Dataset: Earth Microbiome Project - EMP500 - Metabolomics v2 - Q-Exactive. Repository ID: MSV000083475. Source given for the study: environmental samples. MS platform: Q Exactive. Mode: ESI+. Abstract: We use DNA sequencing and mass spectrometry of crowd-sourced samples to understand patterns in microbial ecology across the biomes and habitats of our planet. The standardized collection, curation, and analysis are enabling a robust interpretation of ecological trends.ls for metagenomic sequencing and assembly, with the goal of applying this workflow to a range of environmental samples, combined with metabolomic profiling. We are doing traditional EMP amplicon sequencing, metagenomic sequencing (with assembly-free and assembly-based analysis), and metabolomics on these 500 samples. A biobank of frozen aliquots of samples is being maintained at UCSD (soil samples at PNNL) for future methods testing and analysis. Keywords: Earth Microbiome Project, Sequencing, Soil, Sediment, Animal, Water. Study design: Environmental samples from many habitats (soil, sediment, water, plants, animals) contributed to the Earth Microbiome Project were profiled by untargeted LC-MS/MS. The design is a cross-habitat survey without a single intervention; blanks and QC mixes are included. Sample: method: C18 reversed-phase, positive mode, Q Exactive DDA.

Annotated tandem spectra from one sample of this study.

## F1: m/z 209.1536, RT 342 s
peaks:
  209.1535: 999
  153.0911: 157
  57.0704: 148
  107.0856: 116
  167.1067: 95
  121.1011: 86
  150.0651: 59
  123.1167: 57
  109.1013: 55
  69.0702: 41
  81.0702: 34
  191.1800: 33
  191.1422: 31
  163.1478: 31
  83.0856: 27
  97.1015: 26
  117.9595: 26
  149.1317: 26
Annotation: Ion formula C13H21O2+; adduct and structure open. (p = 0.99)

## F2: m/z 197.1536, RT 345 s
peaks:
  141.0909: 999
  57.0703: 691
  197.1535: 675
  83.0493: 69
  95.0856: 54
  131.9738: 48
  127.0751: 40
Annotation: Ion formula C12H21O2+; adduct and structure open. (p = 1.00)

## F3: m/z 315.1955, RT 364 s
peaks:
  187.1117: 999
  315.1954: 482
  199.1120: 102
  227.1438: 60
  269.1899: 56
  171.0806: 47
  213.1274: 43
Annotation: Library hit: 1,4a-dimethyl-9-oxo-7-propan-2-yl-3,4,10,10a-tetrahydro-2H-phenanthrene-1-carboxylic acid; C20H26O3; [M+H]+; CC(C)c1ccc2c(c1)C(=O)CC1C(C)(C(=O)O)CCCC21C. (Lipids and lipid-like molecules > Prenol lipids)

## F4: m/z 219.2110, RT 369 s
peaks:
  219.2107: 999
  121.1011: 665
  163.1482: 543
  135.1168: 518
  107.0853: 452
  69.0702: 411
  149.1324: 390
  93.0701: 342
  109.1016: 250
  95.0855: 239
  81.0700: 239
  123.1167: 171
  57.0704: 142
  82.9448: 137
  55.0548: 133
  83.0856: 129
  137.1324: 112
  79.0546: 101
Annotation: Ion formula C16H27+; adduct and structure open. (p = 1.00)

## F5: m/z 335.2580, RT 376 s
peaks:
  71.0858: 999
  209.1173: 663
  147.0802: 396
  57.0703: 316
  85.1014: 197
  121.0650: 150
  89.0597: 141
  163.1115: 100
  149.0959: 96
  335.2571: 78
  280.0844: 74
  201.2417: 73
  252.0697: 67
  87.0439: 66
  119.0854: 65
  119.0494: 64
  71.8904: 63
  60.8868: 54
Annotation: Ion formula C21H35O3+; adduct and structure open. (p = 0.95)

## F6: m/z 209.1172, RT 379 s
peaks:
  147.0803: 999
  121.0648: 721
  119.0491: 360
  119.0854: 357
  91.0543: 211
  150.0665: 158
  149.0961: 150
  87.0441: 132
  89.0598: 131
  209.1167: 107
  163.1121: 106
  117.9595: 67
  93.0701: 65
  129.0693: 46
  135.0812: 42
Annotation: Ion formula C12H17O3+; adduct and structure open. (p = 0.99)

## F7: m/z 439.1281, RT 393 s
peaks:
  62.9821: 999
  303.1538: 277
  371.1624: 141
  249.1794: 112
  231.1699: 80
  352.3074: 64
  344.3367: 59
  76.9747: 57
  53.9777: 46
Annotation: No confident match or formula.

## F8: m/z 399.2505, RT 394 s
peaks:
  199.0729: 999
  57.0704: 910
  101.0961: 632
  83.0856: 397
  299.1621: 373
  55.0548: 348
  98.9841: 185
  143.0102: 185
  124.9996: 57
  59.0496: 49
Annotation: [M+H]+ of C18H39O7P: Tri(butoxyethyl)phosphate, CCCCOCCOP(=O)(OCCOCCCC)OCCOCCCC. Likely class: Organic phosphoric acids and derivatives. (p = 0.97).
Candidates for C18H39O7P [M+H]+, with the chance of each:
  Tri(butoxyethyl)phosphate, CCCCOCCOP(=O)(OCCOCCCC)OCCOCCCC 97%
  other 3%

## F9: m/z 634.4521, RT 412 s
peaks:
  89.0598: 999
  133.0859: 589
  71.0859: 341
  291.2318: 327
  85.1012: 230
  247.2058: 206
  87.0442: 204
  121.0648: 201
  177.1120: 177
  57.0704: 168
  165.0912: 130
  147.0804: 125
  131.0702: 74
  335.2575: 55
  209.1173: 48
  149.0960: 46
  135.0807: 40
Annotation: Putatively Nonoxynol-9 (C33H60O10, [M+NH4]+): C(COCCOCCOCCOCCOc1ccc(CCCCCCCCC)cc1)OCCOCCOCCOCCO. (Benzenoids > Phenol ethers)

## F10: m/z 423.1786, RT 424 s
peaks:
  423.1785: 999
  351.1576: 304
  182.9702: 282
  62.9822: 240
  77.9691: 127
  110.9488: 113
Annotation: No confident match or formula.

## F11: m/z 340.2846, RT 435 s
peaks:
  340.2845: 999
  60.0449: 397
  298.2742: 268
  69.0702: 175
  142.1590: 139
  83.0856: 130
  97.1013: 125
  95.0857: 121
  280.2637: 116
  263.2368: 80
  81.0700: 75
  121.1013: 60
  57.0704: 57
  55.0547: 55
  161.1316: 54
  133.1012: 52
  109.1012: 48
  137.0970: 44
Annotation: Ion formula C20H38NO3+; adduct and structure open. (p = 1.00)

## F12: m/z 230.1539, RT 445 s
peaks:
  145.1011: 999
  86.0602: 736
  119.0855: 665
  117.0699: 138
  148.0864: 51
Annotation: Ion formula C15H20NO+; adduct and structure open. (p = 0.99)

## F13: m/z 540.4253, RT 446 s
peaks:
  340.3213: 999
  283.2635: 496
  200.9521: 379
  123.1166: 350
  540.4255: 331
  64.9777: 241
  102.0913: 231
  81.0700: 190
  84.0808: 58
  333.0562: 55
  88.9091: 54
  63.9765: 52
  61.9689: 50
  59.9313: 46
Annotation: Ion C31H58NO6+, likely [M+H]+ of C31H57NO6; structure open. Likely class: Fatty Acyls. (p = 0.92).
Candidates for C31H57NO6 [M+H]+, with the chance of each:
  CCCCCCCCCCCCCCCC(=O)OCCN1C(C)(C)CC(OC(=O)CCC(=O)O)CC1(C)C (in silico) 23%
  other 77%

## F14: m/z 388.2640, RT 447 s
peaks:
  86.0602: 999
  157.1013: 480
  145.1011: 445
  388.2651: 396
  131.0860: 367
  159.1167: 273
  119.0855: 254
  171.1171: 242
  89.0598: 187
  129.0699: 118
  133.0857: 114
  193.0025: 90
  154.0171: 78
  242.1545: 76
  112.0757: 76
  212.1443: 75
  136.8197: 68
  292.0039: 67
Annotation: Ion formula C27H34NO+; adduct and structure open. (p = 0.96)

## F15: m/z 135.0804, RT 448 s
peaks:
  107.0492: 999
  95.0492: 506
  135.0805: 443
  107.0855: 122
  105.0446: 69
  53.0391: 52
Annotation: Ion formula C9H11O+; adduct and structure open. Likely class: Phenol ethers. (p = 1.00)

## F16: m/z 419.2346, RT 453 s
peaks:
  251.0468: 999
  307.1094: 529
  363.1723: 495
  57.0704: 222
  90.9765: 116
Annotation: Ion formula C24H36O4P+; adduct and structure open. Likely class: Organic phosphoric acids and derivatives. May be an in-source fragment. (p = 0.99)

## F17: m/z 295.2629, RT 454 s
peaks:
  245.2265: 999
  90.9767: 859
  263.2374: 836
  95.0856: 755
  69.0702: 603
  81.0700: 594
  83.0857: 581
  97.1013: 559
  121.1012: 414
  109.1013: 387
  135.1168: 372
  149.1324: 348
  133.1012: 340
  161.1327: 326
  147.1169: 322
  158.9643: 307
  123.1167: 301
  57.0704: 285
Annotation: Ion formula C19H35O2+; adduct and structure open. Likely class: Fatty Acyls. (p = 1.00)

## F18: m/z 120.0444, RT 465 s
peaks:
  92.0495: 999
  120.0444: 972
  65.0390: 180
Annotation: [M+H-H2O]+ of C7H7NO2: 2-Aminobenzoic acid, Nc1ccccc1C(=O)O. (p = 0.94).
Candidates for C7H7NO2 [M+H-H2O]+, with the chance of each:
  2-Aminobenzoic acid, Nc1ccccc1C(=O)O 94%
  other 6%

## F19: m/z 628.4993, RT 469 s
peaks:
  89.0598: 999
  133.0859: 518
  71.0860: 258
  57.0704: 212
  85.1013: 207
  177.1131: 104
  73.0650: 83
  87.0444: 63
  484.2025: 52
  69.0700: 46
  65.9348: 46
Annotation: Ion C32H70NO10+, likely [M+NH4]+ of C32H66O10; structure open. Likely class: Organooxygen compounds. (p = 0.96).
Candidates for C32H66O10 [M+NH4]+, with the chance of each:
  CCCCCCCCCCCCCCOCCOCCOCCOCCOCCOCCOCCOCCOCCO 50%
  other 50%

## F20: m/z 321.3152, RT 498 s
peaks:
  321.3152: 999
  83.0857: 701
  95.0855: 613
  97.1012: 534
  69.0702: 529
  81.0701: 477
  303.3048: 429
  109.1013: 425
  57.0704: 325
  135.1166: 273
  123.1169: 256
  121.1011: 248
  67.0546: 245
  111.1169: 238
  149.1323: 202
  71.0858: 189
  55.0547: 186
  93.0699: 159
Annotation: Ion formula C22H41O+; adduct and structure open. Likely class: Fatty Acyls. (p = 1.00)

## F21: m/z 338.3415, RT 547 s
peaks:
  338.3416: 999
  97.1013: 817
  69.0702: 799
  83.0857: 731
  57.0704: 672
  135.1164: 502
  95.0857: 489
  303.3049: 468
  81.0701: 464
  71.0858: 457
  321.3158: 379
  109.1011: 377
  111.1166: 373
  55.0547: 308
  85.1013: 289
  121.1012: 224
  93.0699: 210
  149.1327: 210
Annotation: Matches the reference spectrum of FA 22:1 amide: C22H43NO, ion [M+H]+. Class: fatty acid amide.

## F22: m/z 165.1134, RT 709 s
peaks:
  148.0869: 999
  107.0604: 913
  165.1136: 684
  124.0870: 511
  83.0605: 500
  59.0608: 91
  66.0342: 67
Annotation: Ion formula C8H13N4+; adduct and structure open. (p = 1.00)

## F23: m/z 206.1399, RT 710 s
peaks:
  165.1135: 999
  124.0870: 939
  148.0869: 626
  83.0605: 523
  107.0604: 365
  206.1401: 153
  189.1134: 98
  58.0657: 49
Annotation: Ion formula C10H16N5+; adduct and structure open. (p = 1.00)
